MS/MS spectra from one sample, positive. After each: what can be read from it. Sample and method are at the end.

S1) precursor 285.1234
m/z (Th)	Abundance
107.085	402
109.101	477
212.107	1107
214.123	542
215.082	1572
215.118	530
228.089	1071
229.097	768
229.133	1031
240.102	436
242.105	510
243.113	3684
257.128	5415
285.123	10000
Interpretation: The ion is C16H17N2O3+. (p = 0.99). Elutes at 6.7 min.
Assigned peaks: 285.123 precursor; 257.128 C15H17N2O2+ loss of CO; 243.113 C14H15N2O2+ loss of C2H2O; 240.102 C15H14NO2+ loss of CH3NO; 229.133 C14H17N2O+ loss of C2O2; 229.097 C13H13N2O2+ loss of C3H4O; 228.089 C13H12N2O2+•; 215.118 C13H15N2O+ loss of C3H2O2; 215.082 C12H11N2O2+ loss of C4H6O; 214.123 C14H16NO+ loss of C2HNO2; 212.107 C14H14NO+ loss of C2H3NO2; 109.101 C8H13+; 107.085 C8H11+

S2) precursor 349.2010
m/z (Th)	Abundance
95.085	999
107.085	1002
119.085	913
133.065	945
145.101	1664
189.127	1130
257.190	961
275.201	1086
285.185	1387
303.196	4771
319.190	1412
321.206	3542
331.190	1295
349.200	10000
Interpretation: The ion is C20H29O5+. (p = 1.00). Elutes at 6.4 min.
Assigned peaks: 349.200 precursor; 331.190 C20H27O4+ loss of H2O; 321.206 C19H29O4+ loss of CO; 319.190 C19H27O4+ loss of CH2O; 303.196 C19H27O3+ loss of CH2O2; 285.185 C19H25O2+ loss of CH2O2 + H2O; 275.201 C18H27O2+ loss of C2H2O3; 257.190 C18H25O+ loss of C2H4O4; 189.127 C13H17O+; 145.101 C11H13+; 133.065 C9H9O+; 119.085 C9H11+; 107.085 C8H11+; 95.085 C7H11+

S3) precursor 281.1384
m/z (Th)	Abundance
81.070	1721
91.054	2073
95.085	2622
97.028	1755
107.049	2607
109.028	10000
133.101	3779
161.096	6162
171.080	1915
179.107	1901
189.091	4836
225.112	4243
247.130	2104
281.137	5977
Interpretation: The ion is C15H21O5+. (p = 1.00). Elutes at 6.3 min.
Assigned peaks: 281.137 precursor; 225.112 C12H17O4+ loss of C3H4O; 189.091 C12H13O2+ loss of C3H8O3; 179.107 C11H15O2+; 171.080 C12H11O+; 161.096 C11H13O+; 133.101 C10H13+; 109.028 C6H5O2+; 107.049 C7H7O+; 97.028 C5H5O2+; 95.085 C7H11+; 91.054 C7H7+; 81.070 C6H9+

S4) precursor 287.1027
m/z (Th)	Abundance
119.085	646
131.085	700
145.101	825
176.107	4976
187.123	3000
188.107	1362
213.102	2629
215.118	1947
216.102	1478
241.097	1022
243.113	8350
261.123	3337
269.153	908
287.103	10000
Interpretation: The ion is C15H15N2O4+. (p = 0.96). Elutes at 6.4 min.
Assigned peaks: 287.103 precursor; 243.113 C14H15N2O2+ loss of CO2; 241.097 C14H13N2O2+ loss of CH2O2; 216.102 C13H14NO2+ loss of C2HNO2; 215.118 C13H15N2O+ loss of C2O3; 213.102 C13H13N2O+ loss of C2H2O3; 188.107 C12H14NO+ loss of C3HNO3; 187.123 C12H15N2+ loss of C3O4; 145.101 C11H13+; 131.085 C10H11+; 119.085 C9H11+

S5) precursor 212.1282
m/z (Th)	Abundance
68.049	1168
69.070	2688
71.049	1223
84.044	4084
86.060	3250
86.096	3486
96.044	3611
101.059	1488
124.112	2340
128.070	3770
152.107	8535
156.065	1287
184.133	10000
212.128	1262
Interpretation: The ion is C11H18NO3+. Likely class: Carboxylic acids and derivatives. (p = 0.98). Elutes at 6.5 min.
Assigned peaks: 212.128 precursor; 184.133 C10H18NO2+ loss of CO; 156.065 C7H10NO3+ loss of C4H8; 152.107 C9H14NO+ loss of C2H4O2; 128.070 C6H10NO2+ loss of C5H8O; 124.112 C8H14N+ loss of C3H4O3; 101.059 C5H9O2+; 96.044 C5H6NO+; 86.096 C5H12N+; 86.060 C4H8NO+; 84.044 C4H6NO+; 71.049 C4H7O+; 69.070 C5H9+; 68.049 C4H6N+

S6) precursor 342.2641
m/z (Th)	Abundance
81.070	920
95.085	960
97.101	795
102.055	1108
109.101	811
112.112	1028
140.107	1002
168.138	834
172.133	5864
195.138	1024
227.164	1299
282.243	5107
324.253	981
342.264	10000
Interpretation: The ion is C19H36NO4+. (p = 0.99). Elutes at 6.4 min.
Assigned peaks: 342.264 precursor; 324.253 C19H34NO3+ loss of H2O; 282.243 C17H32NO2+ loss of C2H4O2; 227.164 C13H23O3+; 195.138 C12H19O2+; 172.133 C9H18NO2+; 168.138 C10H18NO+; 140.107 C8H14NO+; 112.112 C7H14N+; 109.101 C8H13+; 102.055 C4H8NO2+; 97.101 C7H13+; 95.085 C7H11+; 81.070 C6H9+

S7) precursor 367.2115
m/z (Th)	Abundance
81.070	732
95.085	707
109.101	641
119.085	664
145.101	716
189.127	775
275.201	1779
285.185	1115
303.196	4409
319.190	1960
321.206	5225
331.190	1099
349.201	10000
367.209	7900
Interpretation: Ion C20H31O6+, likely [M+H]+ of C20H30O6; structure open. (p = 0.90). Elutes at 6.4 min.
Assigned peaks: 367.209 precursor; 349.201 C20H29O5+ loss of H2O; 331.190 C20H27O4+ loss of 2 H2O; 321.206 C19H29O4+ loss of CH2O2; 319.190 C19H27O4+ loss of CH4O2; 303.196 C19H27O3+ loss of CH2O2 + H2O; 285.185 C19H25O2+ loss of CH6O4; 275.201 C18H27O2+ loss of C2H4O4; 189.127 C13H17O+; 145.101 C11H13+; 119.085 C9H11+; 109.101 C8H13+; 95.085 C7H11+; 81.070 C6H9+

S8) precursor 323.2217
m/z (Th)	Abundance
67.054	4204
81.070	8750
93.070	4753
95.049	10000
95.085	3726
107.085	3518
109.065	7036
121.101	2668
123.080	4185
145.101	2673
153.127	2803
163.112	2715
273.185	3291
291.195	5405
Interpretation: The ion is C19H31O4+. (p = 1.00). Elutes at 6.4 min.
Assigned peaks: 291.195 C18H27O3+ loss of CH4O; 273.185 C18H25O2+ loss of CH6O2; 163.112 C11H15O+; 153.127 C10H17O+; 145.101 C11H13+; 123.080 C8H11O+; 121.101 C9H13+; 109.065 C7H9O+; 107.085 C8H11+; 95.085 C7H11+; 95.049 C6H7O+; 93.070 C7H9+; 81.070 C6H9+; 67.054 C5H7+

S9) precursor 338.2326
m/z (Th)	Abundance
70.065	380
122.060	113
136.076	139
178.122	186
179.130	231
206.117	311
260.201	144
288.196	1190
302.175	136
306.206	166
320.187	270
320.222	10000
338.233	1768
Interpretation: Ion C19H32NO4+, likely [M+H]+ of C19H31NO4; structure open. (p = 0.97). Elutes at 6.3 min.
Possible structures for C19H31NO4 [M+H]+ (probability): CCCCCC(O)C=Cc1ocnc1CCCCCCC(=O)OC (48%); COC1CCC2CC3N(C)CCC4(C(C)C(=O)CCC34O)C2C1O (3%); something else (49%)
Assigned peaks: 338.233 precursor; 320.222 C19H30NO3+ loss of H2O; 288.196 C18H26NO2+ loss of CH6O2

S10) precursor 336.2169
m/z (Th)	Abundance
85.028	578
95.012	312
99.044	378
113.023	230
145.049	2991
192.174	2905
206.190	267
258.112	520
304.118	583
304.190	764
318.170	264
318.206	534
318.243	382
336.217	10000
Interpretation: Ion formula probably C19H30NO4+. (p = 0.65). Elutes at 6.6 min.
Assigned peaks: 336.217 precursor; 318.206 C19H28NO3+ loss of H2O; 304.190 C18H26NO3+ loss of CH4O; 206.190 C14H24N+; 192.174 C13H22N+; 145.049 C6H9O4+; 113.023 C5H5O3+; 99.044 C5H7O2+; 95.012 C5H3O2+; 85.028 C4H5O2+

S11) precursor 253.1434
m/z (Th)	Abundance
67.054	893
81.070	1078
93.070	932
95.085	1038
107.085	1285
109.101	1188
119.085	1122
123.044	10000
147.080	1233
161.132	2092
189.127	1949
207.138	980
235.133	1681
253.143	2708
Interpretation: Ion C14H21O4+, likely [M+H]+ of C14H20O4; structure open. (p = 0.82). Elutes at 6.5 min.
Assigned peaks: 253.143 precursor; 235.133 C14H19O3+ loss of H2O; 207.138 C13H19O2+ loss of CH2O2; 189.127 C13H17O+ loss of CH2O2 + H2O; 161.132 C12H17+ loss of C2H4O4; 147.080 C10H11O+; 123.044 C7H7O2+; 119.085 C9H11+; 109.101 C8H13+; 107.085 C8H11+; 95.085 C7H11+; 93.070 C7H9+; 81.070 C6H9+; 67.054 C5H7+

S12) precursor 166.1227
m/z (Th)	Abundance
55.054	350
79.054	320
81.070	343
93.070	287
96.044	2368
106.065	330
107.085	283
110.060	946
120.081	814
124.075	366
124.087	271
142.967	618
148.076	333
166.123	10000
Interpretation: The ion is C10H16NO+. (p = 1.00). Elutes at 6.3 min.
Assigned peaks: 166.123 precursor; 124.075 C7H10NO+ loss of C3H6; 120.081 C8H10N+ loss of C2H6O; 110.060 C6H8NO+ loss of C4H8; 107.085 C8H11+ loss of C2H5NO; 106.065 C7H8N+ loss of C3H8O; 96.044 C5H6NO+ loss of C5H10; 93.070 C7H9+ loss of C3H7NO; 81.070 C6H9+ loss of C4H7NO; 79.054 C6H7+ loss of C4H9NO; 55.054 C4H7+

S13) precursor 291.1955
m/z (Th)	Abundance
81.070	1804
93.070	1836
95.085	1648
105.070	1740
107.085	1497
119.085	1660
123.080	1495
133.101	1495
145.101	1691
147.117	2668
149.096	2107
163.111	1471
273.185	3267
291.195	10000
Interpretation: Level 3: related to the [M+H]+ ion of 8-[3-oxo-2-[(E)-pent-2-enyl]cyclopenten-1-yl]octanoic acid, CCC=CCC1=C(CCCCCCCC(=O)O)CCC1=O, with -H2 (-2.0157 Da). Likely C18H26O3, observed as [M+H]+. Reads as two fewer hydrogens (one more ring or double bond). Treat the relationship as a lead only. Co-elutes with S8, which gives this ion as a fragment: possibly formed in the source. Elutes at 6.4 min.
Assigned peaks: 291.195 precursor; 273.185 C18H25O2+ loss of H2O; 163.111 C11H15O+; 149.096 C10H13O+; 147.117 C11H15+; 145.101 C11H13+; 133.101 C10H13+; 123.080 C8H11O+; 119.085 C9H11+; 107.085 C8H11+; 105.070 C8H9+; 95.085 C7H11+; 93.070 C7H9+; 81.070 C6H9+

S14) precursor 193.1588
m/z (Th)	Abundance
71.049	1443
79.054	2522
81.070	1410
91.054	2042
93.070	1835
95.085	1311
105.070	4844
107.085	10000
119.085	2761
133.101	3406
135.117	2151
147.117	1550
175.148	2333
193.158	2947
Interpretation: The ion is C13H21O+. (p = 1.00). Elutes at 6.2 min.
Assigned peaks: 193.158 precursor; 175.148 C13H19+ loss of H2O; 147.117 C11H15+ loss of C2H6O; 135.117 C10H15+ loss of C3H6O; 133.101 C10H13+ loss of C3H8O; 119.085 C9H11+ loss of C4H10O; 107.085 C8H11+ loss of C5H10O; 105.070 C8H9+ loss of C5H12O; 95.085 C7H11+ loss of C6H10O; 93.070 C7H9+; 91.054 C7H7+; 81.070 C6H9+; 79.054 C6H7+; 71.049 C4H7O+

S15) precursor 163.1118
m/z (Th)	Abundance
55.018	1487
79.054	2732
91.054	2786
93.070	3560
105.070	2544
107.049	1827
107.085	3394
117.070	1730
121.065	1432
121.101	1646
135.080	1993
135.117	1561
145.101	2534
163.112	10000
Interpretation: The ion is C11H15O+. (p = 1.00). Elutes at 6.4 min.
Assigned peaks: 163.112 precursor; 145.101 C11H13+ loss of H2O; 135.117 C10H15+ loss of CO; 135.080 C9H11O+ loss of C2H4; 121.101 C9H13+ loss of C2H2O; 121.065 C8H9O+ loss of C3H6; 117.070 C9H9+ loss of C2H6O; 107.085 C8H11+ loss of C3H4O; 107.049 C7H7O+ loss of C4H8; 105.070 C8H9+ loss of C3H6O; 93.070 C7H9+ loss of C4H6O; 91.054 C7H7+ loss of C4H8O; 79.054 C6H7+ loss of C5H8O; 55.018 C3H3O+

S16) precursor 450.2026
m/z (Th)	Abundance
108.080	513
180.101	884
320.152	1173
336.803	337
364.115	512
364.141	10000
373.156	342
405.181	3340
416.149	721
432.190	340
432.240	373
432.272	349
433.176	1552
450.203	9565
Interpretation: Ion formula probably C25H28N3O5+. (p = 0.51). Elutes at 6.5 min.
Assigned peaks: 450.203 precursor; 433.176 C25H25N2O5+ loss of NH3; 405.181 C24H25N2O4+ loss of CH3NO; 364.141 C21H20N2O4+•; 320.152 C20H20N2O2+•; 180.101 C10H14NO2+; 108.080 C7H10N+

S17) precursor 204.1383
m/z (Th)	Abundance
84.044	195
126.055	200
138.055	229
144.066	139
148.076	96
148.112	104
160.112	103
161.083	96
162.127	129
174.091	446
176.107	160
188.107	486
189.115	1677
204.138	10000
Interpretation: The ion is C13H18NO+. (p = 1.00). Elutes at 6.3 min.
Assigned peaks: 204.138 precursor; 189.115 C12H15NO+•; 188.107 C12H14NO+ loss of CH4; 176.107 C11H14NO+ loss of C2H4; 174.091 C11H12NO+ loss of C2H6; 162.127 C11H16N+ loss of C2H2O; 160.112 C11H14N+ loss of C2H4O; 148.112 C10H14N+ loss of C3H4O; 148.076 C9H10NO+ loss of C4H8; 84.044 C4H6NO+

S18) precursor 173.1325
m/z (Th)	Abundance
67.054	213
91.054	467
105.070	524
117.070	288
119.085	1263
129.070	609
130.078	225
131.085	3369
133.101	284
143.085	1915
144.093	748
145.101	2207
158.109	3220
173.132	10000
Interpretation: The ion is C13H17+. (p = 1.00). Elutes at 6.6 min.
Assigned peaks: 173.132 precursor; 158.109 C12H14+•; 145.101 C11H13+ loss of C2H4; 144.093 C11H12+•; 143.085 C11H11+ loss of C2H6; 133.101 C10H13+ loss of C3H4; 131.085 C10H11+ loss of C3H6; 129.070 C10H9+ loss of C3H8; 119.085 C9H11+ loss of C4H6; 117.070 C9H9+ loss of C4H8; 105.070 C8H9+ loss of C5H8; 91.054 C7H7+ loss of C6H10; 67.054 C5H7+

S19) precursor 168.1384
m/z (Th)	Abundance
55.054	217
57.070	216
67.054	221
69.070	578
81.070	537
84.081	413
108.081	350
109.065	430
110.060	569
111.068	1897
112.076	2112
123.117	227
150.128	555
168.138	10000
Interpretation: The ion is C10H18NO+. (p = 1.00). Elutes at 6.7 min.
Assigned peaks: 168.138 precursor; 150.128 C10H16N+ loss of H2O; 123.117 C9H15+ loss of CH3NO; 112.076 C6H10NO+ loss of C4H8; 110.060 C6H8NO+ loss of C4H10; 109.065 C7H9O+ loss of C3H9N; 108.081 C7H10N+ loss of C3H8O; 84.081 C5H10N+ loss of C5H8O; 81.070 C6H9+ loss of C4H9NO; 69.070 C5H9+ loss of C5H9NO; 67.054 C5H7+; 57.070 C4H9+; 55.054 C4H7+

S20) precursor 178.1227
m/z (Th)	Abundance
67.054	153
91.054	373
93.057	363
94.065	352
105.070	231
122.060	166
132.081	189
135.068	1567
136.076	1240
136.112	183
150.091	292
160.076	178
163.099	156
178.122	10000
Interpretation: The ion is C11H16NO+. (p = 1.00). Elutes at 6.4 min.
Assigned peaks: 178.122 precursor; 150.091 C9H12NO+ loss of C2H4; 136.112 C9H14N+ loss of C2H2O; 136.076 C8H10NO+ loss of C3H6; 135.068 C8H9NO+•; 132.081 C9H10N+ loss of C2H6O; 122.060 C7H8NO+ loss of C4H8; 105.070 C8H9+ loss of C3H7NO; 94.065 C6H8N+ loss of C5H8O; 93.057 C6H7N+•; 91.054 C7H7+ loss of C4H9NO; 67.054 C5H7+

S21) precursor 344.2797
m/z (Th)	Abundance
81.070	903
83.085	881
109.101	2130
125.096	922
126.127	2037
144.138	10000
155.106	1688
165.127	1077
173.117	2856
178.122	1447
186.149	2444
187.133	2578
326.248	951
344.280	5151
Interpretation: Ion formula probably C19H38NO4+. (p = 0.61). Elutes at 6.6 min.
Assigned peaks: 344.280 precursor; 187.133 C10H19O3+; 186.149 C10H20NO2+; 178.122 C11H16NO+; 173.117 C9H17O3+; 165.127 C11H17O+; 155.106 C9H15O2+; 144.138 C8H18NO+; 126.127 C8H16N+; 125.096 C8H13O+; 109.101 C8H13+; 83.085 C6H11+; 81.070 C6H9+

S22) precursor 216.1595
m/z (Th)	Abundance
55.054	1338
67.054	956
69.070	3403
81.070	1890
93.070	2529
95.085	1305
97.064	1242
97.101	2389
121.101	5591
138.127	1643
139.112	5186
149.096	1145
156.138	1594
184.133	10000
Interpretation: Ion C11H22NO3+, likely [M+H]+ of C11H21NO3; structure open. Likely class: Fatty Acyls. (p = 0.97). Elutes at 6.2 min.
Assigned peaks: 184.133 C10H18NO2+ loss of CH4O; 156.138 C9H18NO+ loss of C2H4O2; 149.096 C10H13O+ loss of CH9NO2; 139.112 C9H15O+ loss of C2H7NO2; 138.127 C9H16N+ loss of C2H6O3; 121.101 C9H13+ loss of C2H9NO3; 97.101 C7H13+; 97.064 C6H9O+; 95.085 C7H11+; 93.070 C7H9+; 81.070 C6H9+; 69.070 C5H9+; 67.054 C5H7+; 55.054 C4H7+

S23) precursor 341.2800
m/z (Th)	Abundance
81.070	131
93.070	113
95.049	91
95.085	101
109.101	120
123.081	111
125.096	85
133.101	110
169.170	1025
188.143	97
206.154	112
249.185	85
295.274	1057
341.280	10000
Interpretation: The ion is C19H37N2O3+. This ion alone may not settle the call. (p = 0.90). Elutes at 6.7 min.
Assigned peaks: 341.280 precursor; 295.274 C18H35N2O+ loss of CH2O2; 249.185 C16H25O2+ loss of C3H12N2O; 169.170 C10H21N2+; 133.101 C10H13+; 125.096 C8H13O+; 123.081 C8H11O+; 109.101 C8H13+; 95.085 C7H11+; 95.049 C6H7O+; 93.070 C7H9+; 81.070 C6H9+

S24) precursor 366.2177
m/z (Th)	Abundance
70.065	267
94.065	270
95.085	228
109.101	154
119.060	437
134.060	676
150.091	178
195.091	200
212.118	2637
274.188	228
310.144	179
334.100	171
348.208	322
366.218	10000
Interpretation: Ion C22H28N3O2+, likely [M+H]+ of C22H27N3O2; structure open. (p = 0.83). Elutes at 6.5 min.
Assigned peaks: 366.218 precursor; 212.118 C13H14N3+; 195.091 C13H11N2+; 150.091 C9H12NO+; 134.060 C8H8NO+; 119.060 C7H7N2+; 109.101 C8H13+; 95.085 C7H11+; 94.065 C6H8N+; 70.065 C4H8N+

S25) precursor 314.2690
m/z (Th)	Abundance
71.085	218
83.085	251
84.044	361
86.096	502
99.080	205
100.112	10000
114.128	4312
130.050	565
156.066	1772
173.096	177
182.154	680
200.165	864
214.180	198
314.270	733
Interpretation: The ion is C18H36NO3+. (p = 1.00). Elutes at 6.4 min.
Assigned peaks: 314.270 precursor; 200.165 C11H22NO2+; 182.154 C11H20NO+; 130.050 C5H8NO3+; 114.128 C7H16N+; 100.112 C6H14N+; 86.096 C5H12N+

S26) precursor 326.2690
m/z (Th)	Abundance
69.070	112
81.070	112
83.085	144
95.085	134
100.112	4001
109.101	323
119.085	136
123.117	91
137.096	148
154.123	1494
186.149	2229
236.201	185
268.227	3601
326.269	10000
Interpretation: The ion is C19H36NO3+. (p = 0.99). Elutes at 6.3 min.
Assigned peaks: 326.269 precursor; 268.227 C16H30NO2+ loss of C3H6O; 236.201 C15H26NO+ loss of C4H10O2; 186.149 C10H20NO2+; 154.123 C9H16NO+; 109.101 C8H13+; 100.112 C6H14N+

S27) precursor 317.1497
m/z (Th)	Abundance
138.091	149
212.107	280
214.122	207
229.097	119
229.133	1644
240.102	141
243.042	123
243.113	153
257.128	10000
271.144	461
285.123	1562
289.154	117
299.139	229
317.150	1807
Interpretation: The ion is C17H21N2O4+. (p = 0.99). Elutes at 6.3 min.
Assigned peaks: 317.150 precursor; 285.123 C16H17N2O3+ loss of CH4O; 271.144 C16H19N2O2+ loss of CH2O2; 257.128 C15H17N2O2+ loss of C2H4O2; 229.133 C14H17N2O+ loss of C3H4O3

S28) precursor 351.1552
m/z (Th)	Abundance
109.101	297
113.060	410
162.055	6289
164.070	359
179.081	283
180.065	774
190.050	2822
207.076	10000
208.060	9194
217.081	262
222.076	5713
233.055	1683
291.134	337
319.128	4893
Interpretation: Ion formula probably C17H23N2O6+. (p = 0.84). Elutes at 6.7 min.
Assigned peaks: 319.128 C16H19N2O5+ loss of CH4O; 233.055 C11H9N2O4+; 222.076 C11H12NO4+; 208.060 C10H10NO4+; 207.076 C10H11N2O3+; 190.050 C10H8NO3+; 180.065 C9H10NO3+; 162.055 C9H8NO2+; 113.060 C6H9O2+

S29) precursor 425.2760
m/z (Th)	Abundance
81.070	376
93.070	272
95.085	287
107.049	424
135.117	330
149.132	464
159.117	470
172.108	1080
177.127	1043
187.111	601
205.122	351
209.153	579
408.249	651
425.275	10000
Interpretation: The ion is C21H37N4O5+. (p = 0.95). Elutes at 6.5 min.
Assigned peaks: 425.275 precursor; 408.249 C21H34N3O5+ loss of NH3; 209.153 C13H21O2+; 205.122 C13H17O2+; 187.111 C13H15O+; 177.127 C12H17O+; 172.108 C7H14N3O2+; 159.117 C12H15+; 149.132 C11H17+; 135.117 C10H15+; 107.049 C7H7O+; 95.085 C7H11+; 93.070 C7H9+; 81.070 C6H9+

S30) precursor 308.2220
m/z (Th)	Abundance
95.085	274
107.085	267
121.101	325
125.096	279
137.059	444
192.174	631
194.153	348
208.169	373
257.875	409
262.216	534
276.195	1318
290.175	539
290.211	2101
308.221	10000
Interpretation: Ion C18H30NO3+, likely [M+H]+ of C18H29NO3; structure open. (p = 0.84). Elutes at 6.3 min.
Assigned peaks: 308.221 precursor; 290.211 C18H28NO2+ loss of H2O; 276.195 C17H26NO2+ loss of CH4O; 262.216 C17H28NO+ loss of CH2O2; 208.169 C13H22NO+; 194.153 C12H20NO+; 192.174 C13H22N+; 137.059 C8H9O2+; 125.096 C8H13O+; 121.101 C9H13+; 107.085 C8H11+; 95.085 C7H11+

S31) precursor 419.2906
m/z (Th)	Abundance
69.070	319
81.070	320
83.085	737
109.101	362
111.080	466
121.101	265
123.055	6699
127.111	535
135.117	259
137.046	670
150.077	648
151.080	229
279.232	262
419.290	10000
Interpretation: Ion formula probably C24H39N2O4+. (p = 0.65). Elutes at 6.7 min.
Assigned peaks: 419.290 precursor; 127.111 C8H15O+; 123.055 C6H7N2O+; 111.080 C7H11O+; 109.101 C8H13+; 83.085 C6H11+; 81.070 C6H9+; 69.070 C5H9+

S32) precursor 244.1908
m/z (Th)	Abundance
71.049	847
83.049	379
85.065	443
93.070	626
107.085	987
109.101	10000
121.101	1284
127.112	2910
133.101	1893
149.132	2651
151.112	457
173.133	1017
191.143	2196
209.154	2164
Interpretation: Ion C13H26NO3+, likely [M+NH4]+ of C13H22O3; structure open. (p = 0.98). Elutes at 6.6 min.
Assigned peaks: 209.154 C13H21O2+ loss of H2O + NH3; 191.143 C13H19O+ loss of 2 H2O + NH3; 173.133 C13H17+ loss of H9NO3; 151.112 C10H15O+ loss of C3H11NO2; 149.132 C11H17+ loss of C2H9NO3; 133.101 C10H13+; 127.112 C8H15O+; 121.101 C9H13+; 109.101 C8H13+; 107.085 C8H11+; 93.070 C7H9+; 85.065 C5H9O+; 71.049 C4H7O+

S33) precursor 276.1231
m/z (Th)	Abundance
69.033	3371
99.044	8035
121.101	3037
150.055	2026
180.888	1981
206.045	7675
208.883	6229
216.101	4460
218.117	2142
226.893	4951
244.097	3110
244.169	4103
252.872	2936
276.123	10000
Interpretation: The ion is C15H18NO4+. (p = 0.99). Elutes at 6.7 min.
Assigned peaks: 276.123 precursor; 244.097 C14H14NO3+ loss of CH4O; 218.117 C13H16NO2+ loss of C2H2O2; 216.101 C13H14NO2+ loss of C2H4O2; 206.045 C10H8NO4+ loss of C5H10; 150.055 C8H8NO2+; 121.101 C9H13+; 99.044 C5H7O2+; 69.033 C4H5O+

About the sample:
Instrument: Orbitrap Fusion Lumos
Study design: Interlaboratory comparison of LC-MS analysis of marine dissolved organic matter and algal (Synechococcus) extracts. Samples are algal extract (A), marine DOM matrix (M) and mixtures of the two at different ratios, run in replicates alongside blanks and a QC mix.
Material: algal extract
Method: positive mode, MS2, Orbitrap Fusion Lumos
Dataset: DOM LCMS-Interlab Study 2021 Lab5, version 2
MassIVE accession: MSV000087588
